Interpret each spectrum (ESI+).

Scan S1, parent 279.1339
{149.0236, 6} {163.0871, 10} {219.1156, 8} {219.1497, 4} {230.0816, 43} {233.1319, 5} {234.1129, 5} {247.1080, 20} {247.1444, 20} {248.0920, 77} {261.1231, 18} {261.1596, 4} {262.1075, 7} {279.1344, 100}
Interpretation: Composition C14H19N2O4+; not identified further. (p = 0.91). Retention time: 3.5 min.
Fragment ions: 279.1344: C14H19N2O4+ (precursor) | 262.1075: C14H16NO4+ | 261.1231: C14H17N2O3+ | 248.0920: C13H14NO4+ | 247.1080: C13H15N2O3+ | 234.1129: C13H16NO3+ | 230.0816: C13H12NO3+ | 163.0871: C9H11N2O+ | 149.0236: C8H5O3+

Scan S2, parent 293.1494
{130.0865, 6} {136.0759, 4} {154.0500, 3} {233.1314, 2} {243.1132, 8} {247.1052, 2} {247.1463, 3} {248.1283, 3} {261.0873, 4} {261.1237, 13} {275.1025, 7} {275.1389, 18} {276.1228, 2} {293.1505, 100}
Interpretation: Ion formula probably C15H21N2O4+. (p = 0.65). Retention time: 3.4 min.
Fragment ions: 293.1505: C15H21N2O4+ (precursor) | 276.1228: C15H18NO4+ | 275.1389: C15H19N2O3+ | 261.1237: C14H17N2O3+ | 248.1283: C14H18NO3+ | 243.1132: C14H15N2O2+ | 154.0500: C7H8NO3+ | 136.0759: C8H10NO+ | 130.0865: C6H12NO2+

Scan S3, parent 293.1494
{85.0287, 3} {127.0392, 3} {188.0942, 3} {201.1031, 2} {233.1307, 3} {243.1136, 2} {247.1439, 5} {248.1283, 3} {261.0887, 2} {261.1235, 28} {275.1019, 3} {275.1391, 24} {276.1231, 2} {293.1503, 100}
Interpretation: Composition C15H21N2O4+; not identified further. (p = 1.00). Retention time: 3.6 min.
Fragment ions: 293.1503: C15H21N2O4+ (precursor) | 276.1231: C15H18NO4+ | 275.1391: C15H19N2O3+ | 261.1235: C14H17N2O3+ | 248.1283: C14H18NO3+ | 247.1439: C14H19N2O2+ | 243.1136: C14H15N2O2+ | 201.1031: C12H13N2O+ | 127.0392: C6H7O3+ | 85.0287: C4H5O2+

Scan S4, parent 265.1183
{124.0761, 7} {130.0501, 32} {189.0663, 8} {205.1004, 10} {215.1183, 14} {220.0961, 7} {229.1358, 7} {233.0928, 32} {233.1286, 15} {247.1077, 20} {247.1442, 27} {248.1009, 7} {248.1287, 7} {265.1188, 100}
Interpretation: Composition C13H17N2O4+; not identified further. (p = 1.00). Retention time: 3.5 min.
Fragment ions: 265.1188: C13H17N2O4+ (precursor) | 247.1077: C13H15N2O3+ | 233.0928: C12H13N2O3+ | 220.0961: C12H14NO3+ | 189.0663: C10H9N2O2+ | 130.0501: C5H8NO3+ | 124.0761: C7H10NO+

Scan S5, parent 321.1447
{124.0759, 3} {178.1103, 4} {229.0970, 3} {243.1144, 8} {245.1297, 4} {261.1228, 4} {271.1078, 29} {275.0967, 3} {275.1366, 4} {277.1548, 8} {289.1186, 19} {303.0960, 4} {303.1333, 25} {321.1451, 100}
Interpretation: Composition C16H21N2O5+; not identified further. (p = 1.00). Retention time: 3.5 min.
Fragment ions: 321.1451: C16H21N2O5+ (precursor) | 303.1333: C16H19N2O4+ | 289.1186: C15H17N2O4+ | 277.1548: C15H21N2O3+ | 271.1078: C15H15N2O3+ | 261.1228: C14H17N2O3+ | 229.0970: C13H13N2O2+ | 178.1103: C10H14N2O+• | 124.0759: C7H10NO+

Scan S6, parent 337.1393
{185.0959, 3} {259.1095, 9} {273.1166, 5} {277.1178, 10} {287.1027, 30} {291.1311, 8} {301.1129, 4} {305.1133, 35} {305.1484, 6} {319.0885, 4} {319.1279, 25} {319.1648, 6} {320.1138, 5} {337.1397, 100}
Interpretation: Composition C16H21N2O6+; not identified further. (p = 0.95). Retention time: 3.4 min.
Fragment ions: 337.1397: C16H21N2O6+ (precursor) | 320.1138: C16H18NO6+ | 305.1133: C15H17N2O5+ | 287.1027: C15H15N2O4+ | 277.1178: C14H17N2O4+ | 185.0959: C13H13O+

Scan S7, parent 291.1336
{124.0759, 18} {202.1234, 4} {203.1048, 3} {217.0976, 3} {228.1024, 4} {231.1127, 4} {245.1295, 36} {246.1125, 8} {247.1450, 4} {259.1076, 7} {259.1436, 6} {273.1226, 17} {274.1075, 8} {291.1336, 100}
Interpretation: Composition C15H19N2O4+; not identified further. (p = 1.00). Retention time: 4.1 min.
Fragment ions: 291.1336: C15H19N2O4+ (precursor) | 274.1075: C15H16NO4+ | 259.1076: C14H15N2O3+ | 247.1450: C14H19N2O2+ | 246.1125: C14H16NO3+ | 245.1295: C14H17N2O2+ | 231.1127: C13H15N2O2+ | 228.1024: C14H14NO2+ | 217.0976: C12H13N2O2+ | 202.1234: C13H16NO+ | 124.0759: C7H10NO+

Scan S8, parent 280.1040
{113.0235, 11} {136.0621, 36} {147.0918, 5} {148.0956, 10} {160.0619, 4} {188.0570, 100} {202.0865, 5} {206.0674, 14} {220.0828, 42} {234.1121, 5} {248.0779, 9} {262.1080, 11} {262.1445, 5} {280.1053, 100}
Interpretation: C11H14N5O4+; most likely C11H13N5O4 as [M+H]+. No structure assigned. Class: Carboxylic acids and derivatives. (p = 0.96). Retention time: 3.3 min.
Fragment ions: 280.1053: C11H14N5O4+ (precursor) | 248.0779: C10H10N5O3+ | 220.0828: C9H10N5O2+ | 206.0674: C8H8N5O2+ | 188.0570: C8H6N5O+ | 147.0918: C9H11N2+ | 136.0621: C5H6N5+ | 113.0235: C5H5O3+
Structure candidates for C11H13N5O4 [M+H]+, most likely first: COC(=O)CC(Nc1ncnc2nc[nH]c12)C(=O)OC (in silico) (0.17) | other (0.83)

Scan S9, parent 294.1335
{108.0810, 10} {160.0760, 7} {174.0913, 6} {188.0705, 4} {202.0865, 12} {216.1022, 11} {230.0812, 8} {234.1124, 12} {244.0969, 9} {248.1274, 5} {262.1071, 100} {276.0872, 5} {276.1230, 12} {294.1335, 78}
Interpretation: Composition C15H20NO5+; not identified further. (p = 1.00). Retention time: 3.8 min.
Fragment ions: 294.1335: C15H20NO5+ (precursor) | 276.1230: C15H18NO4+ | 262.1071: C14H16NO4+ | 248.1274: C14H18NO3+ | 244.0969: C14H14NO3+ | 234.1124: C13H16NO3+ | 230.0812: C13H12NO3+ | 216.1022: C13H14NO2+ | 202.0865: C12H12NO2+ | 174.0913: C11H12NO+ | 160.0760: C10H10NO+ | 108.0810: C7H10N+

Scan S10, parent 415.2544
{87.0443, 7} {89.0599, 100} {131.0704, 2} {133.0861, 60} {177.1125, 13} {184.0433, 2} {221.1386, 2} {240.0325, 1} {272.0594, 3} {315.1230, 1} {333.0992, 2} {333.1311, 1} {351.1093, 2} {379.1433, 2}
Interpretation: C18H38O10, [M+H]+: Nonaethylene glycol or an isomer (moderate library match). OCCOCCOCCOCCOCCOCCOCCOCCOCCO. Belongs to Organooxygen compounds. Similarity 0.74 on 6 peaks. Retention time: 3.8 min.
Fragment ions: 221.1386: C10H21O5+ | 177.1125: C8H17O4+ | 133.0861: C6H13O3+ | 131.0704: C6H11O3+ | 89.0599: C4H9O2+ | 87.0443: C4H7O2+

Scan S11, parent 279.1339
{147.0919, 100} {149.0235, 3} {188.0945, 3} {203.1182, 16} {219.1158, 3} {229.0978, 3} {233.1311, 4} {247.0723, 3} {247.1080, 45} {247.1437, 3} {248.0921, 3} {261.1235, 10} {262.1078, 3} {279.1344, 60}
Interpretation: Composition C14H19N2O4+; not identified further. Class: Nucleoside and nucleotide analogues. (p = 0.99). Retention time: 3.4 min.
Fragment ions: 279.1344: C14H19N2O4+ (precursor) | 261.1235: C14H17N2O3+ | 247.1080: C13H15N2O3+ | 203.1182: C12H15N2O+ | 147.0919: C9H11N2+

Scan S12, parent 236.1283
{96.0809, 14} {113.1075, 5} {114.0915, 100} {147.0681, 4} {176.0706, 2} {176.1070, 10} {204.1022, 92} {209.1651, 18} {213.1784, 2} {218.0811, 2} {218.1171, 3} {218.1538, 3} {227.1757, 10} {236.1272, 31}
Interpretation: Composition C13H18NO3+; not identified further. (p = 1.00). Retention time: 4.0 min.
Fragment ions: 236.1272: C13H18NO3+ (precursor) | 204.1022: C12H14NO2+ | 176.1070: C11H14NO+ | 114.0915: C6H12NO+ | 96.0809: C6H10N+

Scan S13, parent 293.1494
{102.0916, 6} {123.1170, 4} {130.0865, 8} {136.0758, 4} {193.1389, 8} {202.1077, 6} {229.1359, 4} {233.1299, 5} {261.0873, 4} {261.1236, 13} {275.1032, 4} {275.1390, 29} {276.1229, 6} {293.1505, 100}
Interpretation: Composition C15H21N2O4+; not identified further. Possibly formed in the source. (p = 1.00). Retention time: 3.5 min.
Fragment ions: 293.1505: C15H21N2O4+ (precursor) | 276.1229: C15H18NO4+ | 275.1390: C15H19N2O3+ | 261.1236: C14H17N2O3+ | 202.1077: C9H16NO4+ | 136.0758: C8H10NO+ | 130.0865: C6H12NO2+ | 123.1170: C9H15+ | 102.0916: C5H12NO+

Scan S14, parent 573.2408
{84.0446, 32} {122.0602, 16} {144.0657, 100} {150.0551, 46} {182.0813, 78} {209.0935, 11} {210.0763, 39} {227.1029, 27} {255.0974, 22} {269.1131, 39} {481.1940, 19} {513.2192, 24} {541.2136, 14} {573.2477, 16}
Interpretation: Composition C24H37N4O12+; not identified further. Class: Carboxylic acids and derivatives. (p = 0.91). Retention time: 4.1 min.
Fragment ions: 573.2477: C24H37N4O12+ (precursor) | 541.2136: C23H33N4O11+ | 513.2192: C22H33N4O10+ | 481.1940: C21H29N4O9+ | 269.1131: C12H17N2O5+ | 255.0974: C11H15N2O5+ | 227.1029: C10H15N2O4+ | 210.0763: C10H12NO4+ | 182.0813: C9H12NO3+ | 150.0551: C8H8NO2+ | 144.0657: C6H10NO3+ | 122.0602: C7H8NO+ | 84.0446: C4H6NO+

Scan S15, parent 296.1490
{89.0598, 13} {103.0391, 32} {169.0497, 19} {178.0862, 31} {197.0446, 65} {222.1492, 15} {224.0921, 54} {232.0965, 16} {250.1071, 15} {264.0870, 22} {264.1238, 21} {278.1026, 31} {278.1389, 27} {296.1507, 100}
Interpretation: Composition C15H22NO5+; not identified further. (p = 1.00). Retention time: 3.7 min.
Fragment ions: 296.1507: C15H22NO5+ (precursor) | 278.1389: C15H20NO4+ | 264.1238: C14H18NO4+ | 250.1071: C13H16NO4+ | 232.0965: C13H14NO3+ | 224.0921: C11H14NO4+ | 222.1492: C13H20NO2+ | 197.0446: C9H9O5+ | 178.0862: C10H12NO2+ | 169.0497: C8H9O4+ | 103.0391: C4H7O3+ | 89.0598: C4H9O2+

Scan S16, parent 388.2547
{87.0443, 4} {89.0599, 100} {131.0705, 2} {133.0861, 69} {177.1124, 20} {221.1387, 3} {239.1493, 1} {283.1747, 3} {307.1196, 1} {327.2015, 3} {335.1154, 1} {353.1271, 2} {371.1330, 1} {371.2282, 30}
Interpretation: [M+NH4]+ of C16H34O9: Octaethylene glycol, OCCOCCOCCOCCOCCOCCOCCOCCO. Class: Organooxygen compounds. (p = 0.91). Retention time: 3.5 min.
Fragment ions: 371.2282: C16H35O9+ | 177.1124: C8H17O4+ from *CCOCCOCCOCCO | 133.0861: C6H13O3+ from *CCOCCOCCO | 89.0599: C4H9O2+ from *CCOCCO
Structure candidates for C16H34O9 [M+NH4]+, most likely first: Octaethylene glycol, OCCOCCOCCOCCOCCOCCOCCOCCO (0.91) | other (0.09)

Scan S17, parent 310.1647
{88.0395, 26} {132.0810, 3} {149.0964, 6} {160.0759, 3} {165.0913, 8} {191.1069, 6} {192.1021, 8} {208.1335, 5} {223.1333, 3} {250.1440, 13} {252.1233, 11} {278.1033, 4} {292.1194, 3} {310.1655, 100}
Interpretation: Composition C16H24NO5+; not identified further. (p = 1.00). Retention time: 3.4 min.
Fragment ions: 310.1655: C16H24NO5+ (precursor) | 252.1233: C13H18NO4+ | 250.1440: C14H20NO3+ | 223.1333: C13H19O3+ | 208.1335: C12H18NO2+ | 192.1021: C11H14NO2+ | 191.1069: C12H15O2+ | 165.0913: C10H13O2+ | 160.0759: C10H10NO+ | 149.0964: C10H13O+ | 132.0810: C9H10N+ | 88.0395: C3H6NO2+

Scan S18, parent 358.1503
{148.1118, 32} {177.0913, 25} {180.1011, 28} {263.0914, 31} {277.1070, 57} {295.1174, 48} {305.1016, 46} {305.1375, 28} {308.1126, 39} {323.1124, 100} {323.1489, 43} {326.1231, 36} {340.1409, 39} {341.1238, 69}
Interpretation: Composition C16H24NO8+; not identified further. (p = 1.00). Retention time: 4.1 min.
Fragment ions: 341.1238: C16H21O8+ | 326.1231: C15H20NO7+ | 323.1124: C16H19O7+ | 308.1126: C15H18NO6+ | 305.1016: C16H17O6+ | 295.1174: C15H19O6+ | 277.1070: C15H17O5+ | 263.0914: C14H15O5+ | 177.0913: C11H13O2+

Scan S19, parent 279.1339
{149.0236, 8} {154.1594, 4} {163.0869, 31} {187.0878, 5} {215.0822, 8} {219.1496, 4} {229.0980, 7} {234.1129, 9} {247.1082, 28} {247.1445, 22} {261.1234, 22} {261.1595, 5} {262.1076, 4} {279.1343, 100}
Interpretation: Ion formula probably C14H19N2O4+. (p = 0.89). Retention time: 3.6 min.
Fragment ions: 279.1343: C14H19N2O4+ (precursor) | 262.1076: C14H16NO4+ | 261.1234: C14H17N2O3+ | 247.1082: C13H15N2O3+ | 234.1129: C13H16NO3+ | 229.0980: C13H13N2O2+ | 215.0822: C12H11N2O2+ | 163.0869: C9H11N2O+ | 149.0236: C8H5O3+

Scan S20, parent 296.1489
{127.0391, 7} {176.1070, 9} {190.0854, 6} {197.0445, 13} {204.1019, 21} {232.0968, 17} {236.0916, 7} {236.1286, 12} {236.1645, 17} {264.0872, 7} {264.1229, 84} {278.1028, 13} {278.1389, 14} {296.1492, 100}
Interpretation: Composition C15H22NO5+; not identified further. (p = 0.99). Retention time: 3.9 min.
Fragment ions: 296.1492: C15H22NO5+ (precursor) | 278.1389: C15H20NO4+ | 264.1229: C14H18NO4+ | 236.1286: C13H18NO3+ | 236.0916: C12H14NO4+ | 232.0968: C13H14NO3+ | 204.1019: C12H14NO2+ | 197.0445: C9H9O5+ | 176.1070: C11H14NO+ | 127.0391: C6H7O3+

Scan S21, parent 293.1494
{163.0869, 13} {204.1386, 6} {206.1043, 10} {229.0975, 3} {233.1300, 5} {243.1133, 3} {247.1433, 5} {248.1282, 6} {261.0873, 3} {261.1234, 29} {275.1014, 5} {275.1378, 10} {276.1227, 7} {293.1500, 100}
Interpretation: Composition C15H21N2O4+; not identified further. (p = 0.99). Retention time: 3.9 min.
Fragment ions: 293.1500: C15H21N2O4+ (precursor) | 276.1227: C15H18NO4+ | 261.1234: C14H17N2O3+ | 248.1282: C14H18NO3+ | 243.1133: C14H15N2O2+ | 229.0975: C13H13N2O2+ | 206.1043: C11H14N2O2+• | 204.1386: C13H18NO+ | 163.0869: C9H11N2O+

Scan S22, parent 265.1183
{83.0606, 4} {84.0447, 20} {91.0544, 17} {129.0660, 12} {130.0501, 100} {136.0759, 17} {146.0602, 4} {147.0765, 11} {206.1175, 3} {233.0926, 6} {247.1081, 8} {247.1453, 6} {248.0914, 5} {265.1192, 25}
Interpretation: Phenylacetylglutamine, C13H16N2O4, [M+H]+, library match (level 2). SMILES N=C(O)CCC(N=C(O)Cc1ccccc1)C(=O)O. Class: Organic acids and derivatives / Carboxylic acids and derivatives. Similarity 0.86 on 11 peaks. Retention time: 3.4 min.
Fragment ions: 265.1192: C13H17N2O4+ (precursor) | 248.0914: C13H14NO4+ | 247.1081: C13H15N2O3+ | 147.0765: C5H11N2O3+ | 136.0759: C8H10NO+ from *N=C(O)Cc1ccccc1 | 130.0501: C5H8NO3+ from *C(CCC(=N)O)C(=O)O | 129.0660: C5H9N2O2+ | 91.0544: C7H7+ benzyl/tropylium | 84.0447: C4H6NO+ | 83.0606: C4H7N2+

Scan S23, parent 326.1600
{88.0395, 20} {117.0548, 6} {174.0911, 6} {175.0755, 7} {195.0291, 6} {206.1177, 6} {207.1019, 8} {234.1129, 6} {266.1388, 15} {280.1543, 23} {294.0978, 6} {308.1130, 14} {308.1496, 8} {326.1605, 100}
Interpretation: C16H24NO6+; most likely C16H23NO6 as [M+H]+. No structure assigned. (p = 0.83). Retention time: 3.5 min.
Fragment ions: 326.1605: C16H24NO6+ (precursor) | 308.1496: C16H22NO5+ | 280.1543: C15H22NO4+ | 266.1388: C14H20NO4+ | 234.1129: C13H16NO3+ | 207.1019: C12H15O3+ | 206.1177: C12H16NO2+ | 195.0291: C9H7O5+ | 175.0755: C11H11O2+ | 174.0911: C11H12NO+ | 117.0548: C5H9O3+ | 88.0395: C3H6NO2+

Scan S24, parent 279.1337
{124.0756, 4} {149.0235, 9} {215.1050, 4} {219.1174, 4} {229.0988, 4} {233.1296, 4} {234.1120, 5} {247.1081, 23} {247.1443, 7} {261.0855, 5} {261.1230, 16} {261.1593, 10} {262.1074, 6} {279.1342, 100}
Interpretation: Composition C14H19N2O4+; not identified further. (p = 0.91). Retention time: 3.7 min.
Fragment ions: 279.1342: C14H19N2O4+ (precursor) | 262.1074: C14H16NO4+ | 261.1230: C14H17N2O3+ | 247.1081: C13H15N2O3+ | 234.1120: C13H16NO3+ | 233.1296: C13H17N2O2+ | 149.0235: C8H5O3+ | 124.0756: C7H10NO+

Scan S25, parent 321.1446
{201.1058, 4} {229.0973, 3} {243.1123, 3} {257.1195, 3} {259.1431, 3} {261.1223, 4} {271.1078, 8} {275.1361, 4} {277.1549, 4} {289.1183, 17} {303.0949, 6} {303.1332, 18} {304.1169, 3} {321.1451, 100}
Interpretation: Composition C16H21N2O5+; not identified further. (p = 1.00). Retention time: 3.4 min.
Fragment ions: 321.1451: C16H21N2O5+ (precursor) | 303.1332: C16H19N2O4+ | 289.1183: C15H17N2O4+ | 277.1549: C15H21N2O3+ | 271.1078: C15H15N2O3+ | 243.1123: C14H15N2O2+ | 229.0973: C13H13N2O2+

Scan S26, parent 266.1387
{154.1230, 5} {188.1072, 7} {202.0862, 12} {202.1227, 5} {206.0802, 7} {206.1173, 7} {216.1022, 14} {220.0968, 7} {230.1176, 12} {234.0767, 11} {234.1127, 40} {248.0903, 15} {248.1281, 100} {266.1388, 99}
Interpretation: Composition C14H20NO4+; not identified further. (p = 1.00). Retention time: 3.5 min.
Fragment ions: 266.1388: C14H20NO4+ (precursor) | 248.1281: C14H18NO3+ | 234.1127: C13H16NO3+ | 230.1176: C14H16NO2+ | 220.0968: C12H14NO3+ | 216.1022: C13H14NO2+ | 206.1173: C12H16NO2+ | 202.1227: C13H16NO+ | 202.0862: C12H12NO2+ | 188.1072: C12H14NO+ | 154.1230: C9H16NO+

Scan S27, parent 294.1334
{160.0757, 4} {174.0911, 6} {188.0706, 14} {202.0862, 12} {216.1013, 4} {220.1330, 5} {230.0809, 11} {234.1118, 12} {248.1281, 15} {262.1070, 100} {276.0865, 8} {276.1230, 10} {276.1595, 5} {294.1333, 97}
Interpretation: Composition C15H20NO5+; not identified further. (p = 1.00). Retention time: 4.1 min.
Fragment ions: 294.1333: C15H20NO5+ (precursor) | 276.1230: C15H18NO4+ | 262.1070: C14H16NO4+ | 248.1281: C14H18NO3+ | 234.1118: C13H16NO3+ | 230.0809: C13H12NO3+ | 220.1330: C13H18NO2+ | 202.0862: C12H12NO2+ | 188.0706: C11H10NO2+ | 174.0911: C11H12NO+

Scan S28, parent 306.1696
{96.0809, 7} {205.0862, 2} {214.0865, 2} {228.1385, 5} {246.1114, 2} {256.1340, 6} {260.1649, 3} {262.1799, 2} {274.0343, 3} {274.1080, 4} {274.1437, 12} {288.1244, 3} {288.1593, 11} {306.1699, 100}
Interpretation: C17H24NO4+; most likely C17H23NO4 as [M+H]+. No structure assigned. (p = 0.86). Retention time: 3.7 min.
Fragment ions: 306.1699: C17H24NO4+ (precursor) | 288.1593: C17H22NO3+ | 274.1437: C16H20NO3+ | 262.1799: C16H24NO2+ | 260.1649: C16H22NO2+ | 256.1340: C16H18NO2+ | 228.1385: C15H18NO+ | 205.0862: C12H13O3+ | 96.0809: C6H10N+

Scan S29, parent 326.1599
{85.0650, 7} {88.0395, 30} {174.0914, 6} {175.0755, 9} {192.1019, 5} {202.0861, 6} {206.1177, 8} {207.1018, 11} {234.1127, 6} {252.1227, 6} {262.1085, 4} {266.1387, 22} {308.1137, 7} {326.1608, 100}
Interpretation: C16H24NO6+; most likely C16H23NO6 as [M+H]+. No structure assigned. Class: Carboxylic acids and derivatives. (p = 0.87). Retention time: 3.7 min.
Fragment ions: 326.1608: C16H24NO6+ (precursor) | 266.1387: C14H20NO4+ | 262.1085: C14H16NO4+ | 252.1227: C13H18NO4+ | 234.1127: C13H16NO3+ | 207.1018: C12H15O3+ | 206.1177: C12H16NO2+ | 192.1019: C11H14NO2+ | 175.0755: C11H11O2+ | 174.0914: C11H12NO+ | 88.0395: C3H6NO2+ | 85.0650: C5H9O+

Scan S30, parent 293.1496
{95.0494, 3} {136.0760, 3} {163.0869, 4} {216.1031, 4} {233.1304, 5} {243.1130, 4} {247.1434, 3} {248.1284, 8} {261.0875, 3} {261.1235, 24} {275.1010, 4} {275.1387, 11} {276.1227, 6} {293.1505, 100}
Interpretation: Composition C15H21N2O4+; not identified further. (p = 0.99). Retention time: 3.8 min.
Fragment ions: 293.1505: C15H21N2O4+ (precursor) | 276.1227: C15H18NO4+ | 275.1387: C15H19N2O3+ | 261.1235: C14H17N2O3+ | 248.1284: C14H18NO3+ | 247.1434: C14H19N2O2+ | 243.1130: C14H15N2O2+ | 163.0869: C9H11N2O+ | 136.0760: C8H10NO+ | 95.0494: C6H7O+

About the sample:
Source given for the study: environmental samples
Acquired on: Q-Exactive
Preparation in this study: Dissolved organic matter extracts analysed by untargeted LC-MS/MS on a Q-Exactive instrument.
Method: Q-Exactive LC-MS/MS
Material: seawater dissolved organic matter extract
Study: DOM Scripps Pier - 02162016
Accession: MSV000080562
